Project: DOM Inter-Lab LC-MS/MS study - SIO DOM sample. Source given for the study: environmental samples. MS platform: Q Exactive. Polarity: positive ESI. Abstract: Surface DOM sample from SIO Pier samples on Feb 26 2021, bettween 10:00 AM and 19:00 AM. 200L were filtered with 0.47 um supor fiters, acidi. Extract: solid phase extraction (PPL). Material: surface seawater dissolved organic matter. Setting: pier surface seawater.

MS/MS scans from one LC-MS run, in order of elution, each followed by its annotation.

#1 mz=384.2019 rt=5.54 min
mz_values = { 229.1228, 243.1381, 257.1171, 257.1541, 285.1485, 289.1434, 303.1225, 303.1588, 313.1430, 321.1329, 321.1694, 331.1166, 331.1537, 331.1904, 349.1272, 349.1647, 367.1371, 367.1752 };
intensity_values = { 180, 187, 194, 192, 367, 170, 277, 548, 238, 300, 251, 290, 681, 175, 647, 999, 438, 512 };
ion = ["", "C16H19O2+", "C16H17O3+", "C17H21O2+", "C18H21O3+ loss of CH9NO4", "C17H21O4+ loss of C2H9NO3", "C17H19O5+ loss of C2H11NO2", "C18H23O4+ loss of CH7NO3", "C19H21O4+ loss of H9NO3", "C17H21O6+ loss of C2H9NO", "C18H25O5+ loss of CH5NO2", "", "C19H23O5+ loss of 2 H2O + NH3", "", "", "C19H25O6+ loss of H2O + NH3", "", "C19H27O7+ loss of NH3"]
Likely formula C19H26O7 ([M+NH4]+, ion C19H30NO7+).

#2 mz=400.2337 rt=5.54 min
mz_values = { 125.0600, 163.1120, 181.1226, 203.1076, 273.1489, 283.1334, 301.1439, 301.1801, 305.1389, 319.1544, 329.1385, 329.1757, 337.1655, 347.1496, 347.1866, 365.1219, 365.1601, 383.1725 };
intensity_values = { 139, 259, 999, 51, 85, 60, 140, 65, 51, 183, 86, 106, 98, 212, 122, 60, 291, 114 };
ion = ["C7H9O2+", "C11H15O+", "C11H17O2+", "C13H15O2+", "C17H21O3+", "C18H19O3+", "C18H21O4+ loss of C2H13NO3", "C19H25O3+ loss of CH9NO4", "C17H21O5+ loss of C3H13NO2", "C18H23O5+ loss of C2H11NO2", "", "C20H25O4+ loss of H9NO3", "C18H25O6+ loss of C2H9NO", "", "C20H27O5+ loss of 2 H2O + NH3", "", "", ""]
Likely formula C20H30O7 ([M+NH4]+, ion C20H34NO7+).

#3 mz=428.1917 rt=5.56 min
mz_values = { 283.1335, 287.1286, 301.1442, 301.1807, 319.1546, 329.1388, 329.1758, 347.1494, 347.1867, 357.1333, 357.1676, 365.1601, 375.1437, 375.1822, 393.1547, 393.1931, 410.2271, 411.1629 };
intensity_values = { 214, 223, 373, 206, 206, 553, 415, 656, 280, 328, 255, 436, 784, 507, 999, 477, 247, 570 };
ion = ["C18H19O3+", "C17H19O4+", "C18H21O4+", "C19H25O3+", "C18H23O5+", "C19H21O5+ loss of CH9NO4", "", "C19H23O6+ loss of CH7NO3", "", "C20H21O6+ loss of H9NO3", "", "C19H25O7+ loss of CH5NO2", "C20H23O7+ loss of 2 H2O + NH3", "", "C20H25O8+ loss of H2O + NH3", "", "", ""]
Likely formula C20H26O9 ([M+NH4]+, ion C20H30NO9+).

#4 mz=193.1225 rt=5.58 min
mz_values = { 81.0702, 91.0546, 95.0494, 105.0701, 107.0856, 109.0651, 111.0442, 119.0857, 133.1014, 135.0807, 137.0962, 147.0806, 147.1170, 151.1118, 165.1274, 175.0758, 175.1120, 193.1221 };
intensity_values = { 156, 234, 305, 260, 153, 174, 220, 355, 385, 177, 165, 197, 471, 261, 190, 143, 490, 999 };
ion = ["C6H9+", "C7H7+", "C6H7O+ loss of C6H10O", "C8H9+ loss of C4H8O2", "C8H11+ loss of C4H6O2", "C7H9O+ loss of C5H8O", "C6H7O2+ loss of C6H10", "C9H11+ loss of C3H6O2", "C10H13+ loss of C2H4O2", "C9H11O+ loss of C3H6O", "C9H13O+ loss of C3H4O", "C10H11O+ loss of C2H6O", "C11H15+ loss of CH2O2", "C10H15O+ loss of C2H2O", "C11H17O+ loss of CO", "", "C12H15O+ loss of H2O", "C12H17O2+ (precursor)"]
Ion formula C12H17O2+; adduct and structure open. May be an in-source fragment.

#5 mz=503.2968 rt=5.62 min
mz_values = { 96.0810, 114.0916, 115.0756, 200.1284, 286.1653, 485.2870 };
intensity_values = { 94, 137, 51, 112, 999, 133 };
ion = ["C6H10N+", "C6H12NO+", "C6H11O2+", "C10H18NO3+", "C14H24NO5+", "C24H41N2O8+ loss of H2O"]
Likely formula C24H42N2O9 ([M+H]+, ion C24H43N2O9+).

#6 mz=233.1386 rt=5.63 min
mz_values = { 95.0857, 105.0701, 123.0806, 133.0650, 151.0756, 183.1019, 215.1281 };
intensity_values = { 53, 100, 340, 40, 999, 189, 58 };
ion = ["C7H11+", "C8H9+", "C8H11O+", "C9H9O+", "C9H11O2+ loss of C2H10O3", "C10H15O3+ loss of CH6O2", "C11H19O4+ loss of H2O"]
Likely formula C11H20O5 ([M+H]+, ion C11H21O5+).

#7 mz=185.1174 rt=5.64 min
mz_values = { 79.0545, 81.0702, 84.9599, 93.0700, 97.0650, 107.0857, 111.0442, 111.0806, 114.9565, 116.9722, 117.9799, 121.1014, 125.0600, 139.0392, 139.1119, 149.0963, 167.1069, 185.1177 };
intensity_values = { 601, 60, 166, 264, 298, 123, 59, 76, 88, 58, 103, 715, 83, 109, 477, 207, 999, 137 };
ion = ["C6H7+", "C6H9+", "", "C7H9+ loss of C3H8O3", "C6H9O+ loss of C4H8O2", "C8H11+ loss of C2H6O3", "C6H7O2+ loss of C4H10O", "C7H11O+ loss of C3H6O2", "", "", "", "C9H13+ loss of CH2O2 + H2O", "C7H9O2+ loss of C3H8O", "", "C9H15O+ loss of CH2O2", "C10H13O+ loss of 2 H2O", "C10H15O2+ loss of H2O", "C10H17O3+ (precursor)"]
Ion formula C10H17O3+; adduct and structure open.

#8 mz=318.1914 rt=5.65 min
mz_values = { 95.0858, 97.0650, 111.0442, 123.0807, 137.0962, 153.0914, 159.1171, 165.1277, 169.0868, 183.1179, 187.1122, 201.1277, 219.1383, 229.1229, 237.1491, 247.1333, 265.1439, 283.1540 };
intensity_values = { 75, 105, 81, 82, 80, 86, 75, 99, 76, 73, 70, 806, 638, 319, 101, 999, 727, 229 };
ion = ["C7H11+", "C6H9O+", "C6H7O2+", "C8H11O+", "C9H13O+", "C9H13O2+", "C12H15+", "C11H17O+", "C9H13O3+", "C14H15+", "C13H15O+", "C14H17O+", "C14H19O2+ loss of CH9NO4", "C15H17O2+ loss of H11NO4", "C14H21O3+ loss of CH7NO3", "C15H19O3+ loss of H9NO3", "C15H21O4+ loss of 2 H2O + NH3", "C15H23O5+ loss of H2O + NH3"]
Likely formula C15H24O6 ([M+NH4]+, ion C15H28NO6+).

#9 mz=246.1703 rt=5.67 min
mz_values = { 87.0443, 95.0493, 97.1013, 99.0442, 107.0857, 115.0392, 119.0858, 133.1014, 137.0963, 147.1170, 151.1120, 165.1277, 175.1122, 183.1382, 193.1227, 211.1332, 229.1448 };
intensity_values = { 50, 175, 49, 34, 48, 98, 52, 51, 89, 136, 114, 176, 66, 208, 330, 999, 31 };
ion = ["C4H7O2+", "C6H7O+", "C7H13+", "", "C8H11+", "C5H7O3+", "C9H11+", "C10H13+", "C9H13O+", "C11H15+ loss of CH9NO4", "C10H15O+ loss of C2H9NO3", "C11H17O+ loss of CH7NO3", "C12H15O+ loss of H9NO3", "C11H19O2+ loss of CH5NO2", "C12H17O2+ loss of 2 H2O + NH3", "C12H19O3+ loss of H2O + NH3", ""]
Likely formula C12H20O4 ([M+NH4]+, ion C12H24NO4+).

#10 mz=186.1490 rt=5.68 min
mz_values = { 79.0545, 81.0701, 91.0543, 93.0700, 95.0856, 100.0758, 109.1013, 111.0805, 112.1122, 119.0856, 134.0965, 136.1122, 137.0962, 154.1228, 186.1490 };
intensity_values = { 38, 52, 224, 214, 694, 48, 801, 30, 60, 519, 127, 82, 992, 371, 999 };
ion = ["", "C6H9+", "C7H7+ loss of C3H13NO2", "C7H9+ loss of C3H11NO2", "C7H11+ loss of C3H9NO2", "C5H10NO+ loss of C5H10O", "C8H13+ loss of C2H7NO2", "", "C7H14N+ loss of C3H6O2", "C9H11+ loss of CH9NO2", "C9H12N+ loss of CH8O2", "C9H14N+ loss of CH6O2", "C9H13O+ loss of CH7NO", "C9H16NO+ loss of CH4O", "C10H20NO2+ (precursor)"]
Ion formula C10H20NO2+; adduct and structure open.

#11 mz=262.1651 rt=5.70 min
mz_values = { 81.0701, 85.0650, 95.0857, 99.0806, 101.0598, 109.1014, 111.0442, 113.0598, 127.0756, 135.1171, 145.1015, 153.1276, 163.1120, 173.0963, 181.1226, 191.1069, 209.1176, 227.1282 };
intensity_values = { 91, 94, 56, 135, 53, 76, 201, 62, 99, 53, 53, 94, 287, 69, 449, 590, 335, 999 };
ion = ["C6H9+", "C5H9O+", "C7H11+", "C6H11O+", "C5H9O2+", "C8H13+", "C6H7O2+", "C6H9O2+", "C7H11O2+", "C10H15+", "C11H13+", "C10H17O+", "C11H15O+ loss of CH9NO4", "C12H13O+ loss of H11NO4", "C11H17O2+ loss of CH7NO3", "C12H15O2+ loss of H9NO3", "C12H17O3+ loss of 2 H2O + NH3", "C12H19O4+ loss of H2O + NH3"]
Likely formula C12H20O5 ([M+NH4]+, ion C12H24NO5+).

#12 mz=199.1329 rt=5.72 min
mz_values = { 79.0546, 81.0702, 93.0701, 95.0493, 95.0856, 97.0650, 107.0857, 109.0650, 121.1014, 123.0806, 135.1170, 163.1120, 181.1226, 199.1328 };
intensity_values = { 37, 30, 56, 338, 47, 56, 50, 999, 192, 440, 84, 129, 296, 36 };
ion = ["", "", "C7H9+", "C6H7O+", "C7H11+", "C6H9O+", "C8H11+ loss of C3H8O3", "C7H9O+ loss of C4H10O2", "C9H13+ loss of C2H6O3", "C8H11O+ loss of C3H8O2", "C10H15+ loss of CH2O2 + H2O", "C11H15O+ loss of 2 H2O", "C11H17O2+ loss of H2O", "C11H19O3+ (precursor)"]
Ion formula C11H19O3+; adduct and structure open.

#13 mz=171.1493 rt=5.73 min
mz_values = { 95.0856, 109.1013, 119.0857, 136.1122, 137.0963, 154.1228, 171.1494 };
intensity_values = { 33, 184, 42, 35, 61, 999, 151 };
ion = ["", "C8H13+ loss of CH6N2O", "", "", "", "C9H16NO+ loss of NH3", "C9H19N2O+ (precursor)"]
Likely formula C9H18N2O ([M+H]+, ion C9H19N2O+).
Possible structures for C9H18N2O [M+H]+ (probability): 2-[1-(aminomethyl)cyclohexyl]acetamide, NCC1(CC(N)=O)CCCCC1: 0.18 | 7-(3-aminopropyl)azepan-2-one, NCCCC1CCCCC(=O)N1: 0.03 | not listed: 0.79

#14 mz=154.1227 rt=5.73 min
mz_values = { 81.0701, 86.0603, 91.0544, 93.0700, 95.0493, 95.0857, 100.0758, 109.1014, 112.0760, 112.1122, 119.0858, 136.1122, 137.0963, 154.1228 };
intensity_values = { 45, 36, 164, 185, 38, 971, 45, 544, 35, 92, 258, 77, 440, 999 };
ion = ["C6H9+ loss of C3H7NO", "", "C7H7+ loss of C2H9NO", "C7H9+ loss of C2H7NO", "", "C7H11+ loss of C2H5NO", "C5H10NO+ loss of C4H6", "C8H13+ loss of CH3NO", "", "C7H14N+ loss of C2H2O", "C9H11+ loss of H2O + NH3", "C9H14N+ loss of H2O", "C9H13O+ loss of NH3", "C9H16NO+ (precursor)"]
Ion formula C9H16NO+; adduct and structure open.

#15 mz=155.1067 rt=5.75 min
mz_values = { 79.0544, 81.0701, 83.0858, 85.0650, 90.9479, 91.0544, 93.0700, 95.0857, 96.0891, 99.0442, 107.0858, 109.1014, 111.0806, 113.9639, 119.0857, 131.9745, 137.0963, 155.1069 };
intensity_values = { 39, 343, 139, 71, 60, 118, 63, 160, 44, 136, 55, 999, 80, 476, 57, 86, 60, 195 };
ion = ["", "C6H9+ loss of C3H6O2", "C6H11+ loss of C3H4O2", "C5H9O+ loss of C4H6O", "", "C7H7+ loss of C2H8O2", "C7H9+ loss of C2H6O2", "C7H11+ loss of C2H4O2", "", "C5H7O2+ loss of C4H8", "C8H11+ loss of CH4O2", "C8H13+ loss of CH2O2", "C7H11O+ loss of C2H4O", "", "C9H11+ loss of 2 H2O", "", "C9H13O+ loss of H2O", "C9H15O2+ (precursor)"]
Likely formula C9H14O2 ([M+H]+, ion C9H15O2+).
Possible structures for C9H14O2 [M+H]+ (probability): 3-ethyl-2-ethylidenepentanedial, CC=C(C=O)C(CC)CC=O: 0.06 | 5,5-dimethyl-3-methylideneoxepan-2-one, C=C1CC(C)(C)CCOC1=O: 0.03 | 3-methylidene-4-propan-2-yloxan-2-one, C=C1C(=O)OCCC1C(C)C: 0.03 | not listed: 0.88

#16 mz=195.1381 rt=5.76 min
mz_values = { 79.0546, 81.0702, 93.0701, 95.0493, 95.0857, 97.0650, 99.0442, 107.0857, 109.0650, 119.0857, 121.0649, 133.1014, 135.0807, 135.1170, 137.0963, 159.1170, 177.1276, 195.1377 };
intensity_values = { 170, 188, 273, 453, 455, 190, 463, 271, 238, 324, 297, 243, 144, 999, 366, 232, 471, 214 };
ion = ["C6H7+", "C6H9+", "C7H9+", "C6H7O+", "C7H11+", "C6H9O+ loss of C6H10O", "C5H7O2+ loss of C7H12", "C8H11+ loss of C4H8O2", "C7H9O+ loss of C5H10O", "C9H11+ loss of C3H8O2", "C8H9O+ loss of C4H10O", "C10H13+ loss of C2H6O2", "C9H11O+ loss of C3H8O", "C10H15+ loss of C2H4O2", "C9H13O+ loss of C3H6O", "C12H15+ loss of 2 H2O", "C12H17O+ loss of H2O", "C12H19O2+ (precursor)"]
Ion formula C12H19O2+; adduct and structure open.

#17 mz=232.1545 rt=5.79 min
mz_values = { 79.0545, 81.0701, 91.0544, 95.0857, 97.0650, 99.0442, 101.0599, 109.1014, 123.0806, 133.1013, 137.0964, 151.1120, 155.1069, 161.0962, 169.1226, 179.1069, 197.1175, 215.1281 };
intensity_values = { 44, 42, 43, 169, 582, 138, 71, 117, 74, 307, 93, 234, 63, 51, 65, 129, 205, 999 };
ion = ["C6H7+", "C6H9+", "C7H7+", "C7H11+", "C6H9O+", "C5H7O2+", "C5H9O2+", "C8H13+", "C8H11O+", "C10H13+ loss of CH9NO4", "C9H13O+ loss of C2H9NO3", "C10H15O+ loss of CH7NO3", "C9H15O2+ loss of C2H7NO2", "C11H13O+ loss of H9NO3", "C10H17O2+ loss of CH5NO2", "C11H15O2+ loss of 2 H2O + NH3", "C11H17O3+ loss of H2O + NH3", "C11H19O4+ loss of NH3"]
Ion formula C11H22NO4+; adduct and structure open.

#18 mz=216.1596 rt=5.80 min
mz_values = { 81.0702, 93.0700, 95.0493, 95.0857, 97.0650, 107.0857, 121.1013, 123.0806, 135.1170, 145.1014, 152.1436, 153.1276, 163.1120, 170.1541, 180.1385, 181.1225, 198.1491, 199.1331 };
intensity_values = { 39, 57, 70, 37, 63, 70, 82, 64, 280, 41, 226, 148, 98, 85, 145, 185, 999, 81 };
ion = ["", "C7H9+", "C6H7O+", "", "C6H9O+", "C8H11+", "C9H13+ loss of C2H9NO3", "C8H11O+ loss of C3H11NO2", "C10H15+ loss of CH7NO3", "C11H13+ loss of H9NO3", "C10H18N+ loss of CH2O2 + H2O", "C10H17O+ loss of CH5NO2", "C11H15O+ loss of 2 H2O + NH3", "C10H20NO+ loss of CH2O2", "C11H18NO+ loss of 2 H2O", "C11H17O2+ loss of H2O + NH3", "C11H20NO2+ loss of H2O", "C11H19O3+ loss of NH3"]
Likely formula C11H21NO3 ([M+H]+, ion C11H22NO3+).
Possible structures for C11H21NO3 [M+H]+ (probability): 11-amino-11-oxoundecanoic acid, NC(=O)CCCCCCCCCC(=O)O (in silico): 0.19 | 11-amino-2-oxoundecanoic acid, NCCCCCCCCCC(=O)C(=O)O: 0.03 | not listed: 0.78

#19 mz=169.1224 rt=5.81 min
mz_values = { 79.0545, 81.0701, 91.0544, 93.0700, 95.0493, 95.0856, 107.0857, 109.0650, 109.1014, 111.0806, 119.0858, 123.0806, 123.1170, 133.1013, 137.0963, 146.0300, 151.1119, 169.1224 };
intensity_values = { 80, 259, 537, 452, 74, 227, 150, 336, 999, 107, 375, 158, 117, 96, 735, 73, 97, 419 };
ion = ["C6H7+ loss of C4H10O2", "C6H9+ loss of C4H8O2", "C7H7+ loss of C3H10O2", "C7H9+ loss of C3H8O2", "C6H7O+ loss of C4H10O", "C7H11+ loss of C3H6O2", "C8H11+ loss of C2H6O2", "C7H9O+ loss of C3H8O", "C8H13+ loss of C2H4O2", "C7H11O+ loss of C3H6O", "C9H11+ loss of CH6O2", "C8H11O+ loss of C2H6O", "C9H15+ loss of CH2O2", "C10H13+ loss of 2 H2O", "C9H13O+ loss of CH4O", "", "C10H15O+ loss of H2O", "C10H17O2+ (precursor)"]
Ion formula C10H17O2+; adduct and structure open.

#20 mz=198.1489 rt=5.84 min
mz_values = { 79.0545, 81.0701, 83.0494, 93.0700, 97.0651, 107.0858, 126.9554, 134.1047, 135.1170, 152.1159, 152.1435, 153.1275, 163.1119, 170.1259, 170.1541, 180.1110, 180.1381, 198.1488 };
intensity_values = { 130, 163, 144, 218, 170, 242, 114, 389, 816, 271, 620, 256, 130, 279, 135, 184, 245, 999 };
ion = ["C6H7+", "C6H9+", "C5H7O+", "C7H9+", "C6H9O+", "C8H11+ loss of C3H9NO2", "", "", "C10H15+ loss of CH5NO2", "", "C10H18N+ loss of CH2O2", "C10H17O+ loss of CH3NO", "C11H15O+ loss of H2O + NH3", "", "C10H20NO+ loss of CO", "", "C11H18NO+ loss of H2O", "C11H20NO2+ (precursor)"]
Ion formula C11H20NO2+; adduct and structure open.
Possible structures for C11H19NO2 [M+H]+ (probability): azacyclododecane-2,12-dione, O=C1CCCCCCCCCC(=O)N1: 0.11 | not listed: 0.89

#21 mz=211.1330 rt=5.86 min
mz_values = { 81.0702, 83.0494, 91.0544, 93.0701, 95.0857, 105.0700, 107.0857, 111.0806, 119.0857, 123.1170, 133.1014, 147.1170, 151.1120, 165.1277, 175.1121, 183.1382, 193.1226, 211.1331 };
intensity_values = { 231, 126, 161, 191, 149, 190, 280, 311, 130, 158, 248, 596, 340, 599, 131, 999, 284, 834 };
ion = ["C6H9+", "C5H7O+", "C7H7+", "C7H9+", "C7H11+", "C8H9+", "C8H11+", "C7H11O+", "C9H11+ loss of C3H8O3", "C9H15+ loss of C3H4O3", "C10H13+ loss of C2H6O3", "C11H15+ loss of CH2O2 + H2O", "C10H15O+ loss of C2H4O2", "C11H17O+ loss of CH2O2", "C12H15O+ loss of 2 H2O", "C11H19O2+ loss of CO", "C12H17O2+ loss of H2O", "C12H19O3+ (precursor)"]
Ion formula C12H19O3+; adduct and structure open. May be an in-source fragment.

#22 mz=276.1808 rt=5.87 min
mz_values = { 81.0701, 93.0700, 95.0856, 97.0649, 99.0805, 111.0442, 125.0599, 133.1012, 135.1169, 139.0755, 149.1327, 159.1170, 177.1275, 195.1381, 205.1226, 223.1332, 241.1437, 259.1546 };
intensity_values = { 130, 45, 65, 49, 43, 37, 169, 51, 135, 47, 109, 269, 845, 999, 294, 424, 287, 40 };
ion = ["", "C7H9+", "C7H11+", "C6H9O+", "", "C6H7O2+", "C7H9O2+", "C10H13+", "C10H15+", "C8H11O2+", "C11H17+", "C12H15+", "C12H17O+ loss of CH9NO4", "C12H19O2+ loss of CH7NO3", "C13H17O2+ loss of H9NO3", "C13H19O3+ loss of 2 H2O + NH3", "C13H21O4+ loss of H2O + NH3", ""]
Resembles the [M+NH4]+ spectrum of 4-Oxododecanedioic acid (O=C(O)CCCCCCCC(=O)CCC(=O)O, m/z 262.1649); the precursor differs by +CH2. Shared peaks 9, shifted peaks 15. Ion C13H26NO5+, neutral C13H22O5. Suggests one more CH2 (methylated form or homolog). The scaffold is a hypothesis.

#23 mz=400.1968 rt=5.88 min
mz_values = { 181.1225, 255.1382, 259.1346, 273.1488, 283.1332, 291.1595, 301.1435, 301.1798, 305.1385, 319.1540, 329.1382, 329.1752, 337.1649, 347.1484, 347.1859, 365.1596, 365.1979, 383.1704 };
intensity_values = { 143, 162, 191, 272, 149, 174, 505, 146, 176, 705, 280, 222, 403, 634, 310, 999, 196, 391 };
ion = ["C11H17O2+", "C17H19O2+", "", "C17H21O3+", "C18H19O3+", "C17H23O4+", "C18H21O4+ loss of CH9NO4", "", "C17H21O5+ loss of C2H9NO3", "C18H23O5+ loss of CH7NO3", "C19H21O5+ loss of H9NO3", "", "C18H25O6+ loss of CH5NO2", "C19H23O6+ loss of 2 H2O + NH3", "", "C19H25O7+ loss of H2O + NH3", "", "C19H27O8+ loss of NH3"]
Likely formula C19H26O8 ([M+NH4]+, ion C19H30NO8+).

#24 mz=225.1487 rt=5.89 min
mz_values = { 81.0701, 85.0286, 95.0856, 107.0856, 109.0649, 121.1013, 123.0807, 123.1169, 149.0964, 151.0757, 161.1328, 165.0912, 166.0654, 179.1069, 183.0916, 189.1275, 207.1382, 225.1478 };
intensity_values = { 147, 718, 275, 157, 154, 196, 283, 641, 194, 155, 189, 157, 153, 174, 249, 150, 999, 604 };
ion = ["C6H9+", "C4H5O2+", "C7H11+", "C8H11+", "C7H9O+", "C9H13+", "C8H11O+", "C9H15+", "C10H13O+ loss of C3H8O2", "C9H11O2+ loss of C4H10O", "C12H17+ loss of CH2O2 + H2O", "C10H13O2+ loss of C3H8O", "", "C11H15O2+ loss of C2H6O", "", "C13H17O+ loss of 2 H2O", "C13H19O2+ loss of H2O", "C13H21O3+ (precursor)"]
Ion formula C13H21O3+; adduct and structure open.

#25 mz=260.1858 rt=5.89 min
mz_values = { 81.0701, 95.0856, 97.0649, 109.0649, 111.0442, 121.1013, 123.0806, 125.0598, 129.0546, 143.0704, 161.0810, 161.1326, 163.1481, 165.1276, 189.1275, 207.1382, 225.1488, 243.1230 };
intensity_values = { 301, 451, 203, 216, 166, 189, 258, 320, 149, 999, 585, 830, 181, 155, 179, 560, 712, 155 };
ion = ["C6H9+", "C7H11+", "C6H9O+", "C7H9O+", "C6H7O2+", "C9H13+", "C8H11O+", "C7H9O2+", "C6H9O3+", "C7H11O3+", "C7H13O4+ loss of C6H13N", "C12H17+ loss of CH9NO4", "C12H19+ loss of CH7NO4", "C11H17O+ loss of C2H9NO3", "C13H17O+ loss of H9NO3", "C13H19O2+ loss of 2 H2O + NH3", "C13H21O3+ loss of H2O + NH3", ""]
Ion formula C13H26NO4+; adduct and structure open.

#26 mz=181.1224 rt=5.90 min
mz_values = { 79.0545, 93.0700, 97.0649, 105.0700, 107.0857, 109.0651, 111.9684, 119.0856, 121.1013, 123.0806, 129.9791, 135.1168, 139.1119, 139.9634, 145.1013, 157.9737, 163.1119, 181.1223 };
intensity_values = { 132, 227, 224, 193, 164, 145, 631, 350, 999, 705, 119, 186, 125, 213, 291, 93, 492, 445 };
ion = ["C6H7+", "C7H9+ loss of C4H8O2", "C6H9O+ loss of C5H8O", "C8H9+ loss of C3H8O2", "C8H11+ loss of C3H6O2", "C7H9O+ loss of C4H8O", "", "C9H11+ loss of C2H6O2", "C9H13+ loss of C2H4O2", "C8H11O+ loss of C3H6O", "", "C10H15+ loss of CH2O2", "C9H15O+ loss of C2H2O", "", "C11H13+ loss of 2 H2O", "", "C11H15O+ loss of H2O", "C11H17O2+ (precursor)"]
Ion formula C11H17O2+; adduct and structure open. May be an in-source fragment.

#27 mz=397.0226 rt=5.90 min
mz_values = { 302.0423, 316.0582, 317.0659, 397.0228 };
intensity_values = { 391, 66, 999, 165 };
ion = ["C15H10O7+•", "", "C16H13O7+ loss of SO3", "C16H13O10S+ (precursor)"]
Ion formula C16H13O10S+; adduct and structure open. Likely class: Flavonoids.

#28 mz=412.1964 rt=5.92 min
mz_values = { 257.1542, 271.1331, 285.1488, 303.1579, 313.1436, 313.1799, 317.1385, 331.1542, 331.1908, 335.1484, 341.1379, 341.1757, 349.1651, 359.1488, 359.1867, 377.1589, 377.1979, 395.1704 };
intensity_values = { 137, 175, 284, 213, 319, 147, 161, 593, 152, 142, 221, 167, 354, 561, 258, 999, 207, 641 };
ion = ["C17H21O2+", "C17H19O3+", "C18H21O3+", "", "C19H21O4+ loss of CH9NO4", "", "C18H21O5+ loss of C2H9NO3", "C19H23O5+ loss of CH7NO3", "", "C18H23O6+ loss of C2H7NO2", "C20H21O5+ loss of H9NO3", "", "C19H25O6+ loss of CH5NO2", "C20H23O6+ loss of 2 H2O + NH3", "", "C20H25O7+ loss of H2O + NH3", "", "C20H27O8+ loss of NH3"]
Likely formula C20H26O8 ([M+NH4]+, ion C20H30NO8+).

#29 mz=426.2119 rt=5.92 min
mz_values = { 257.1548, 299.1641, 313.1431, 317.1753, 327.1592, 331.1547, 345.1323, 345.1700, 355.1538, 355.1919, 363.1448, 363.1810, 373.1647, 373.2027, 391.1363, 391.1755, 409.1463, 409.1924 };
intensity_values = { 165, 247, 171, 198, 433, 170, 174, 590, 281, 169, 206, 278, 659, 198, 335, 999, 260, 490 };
ion = ["C17H21O2+", "C19H23O3+", "C19H21O4+", "C19H25O4+", "C20H23O4+ loss of CH9NO4", "C19H23O5+ loss of C2H9NO3", "", "C20H25O5+ loss of CH7NO3", "C21H23O5+ loss of H9NO3", "", "C19H23O7+ loss of C2H9NO", "C20H27O6+ loss of CH5NO2", "C21H25O6+ loss of 2 H2O + NH3", "", "", "C21H27O7+ loss of H2O + NH3", "", ""]
Likely formula C21H28O8 ([M+NH4]+, ion C21H32NO8+).
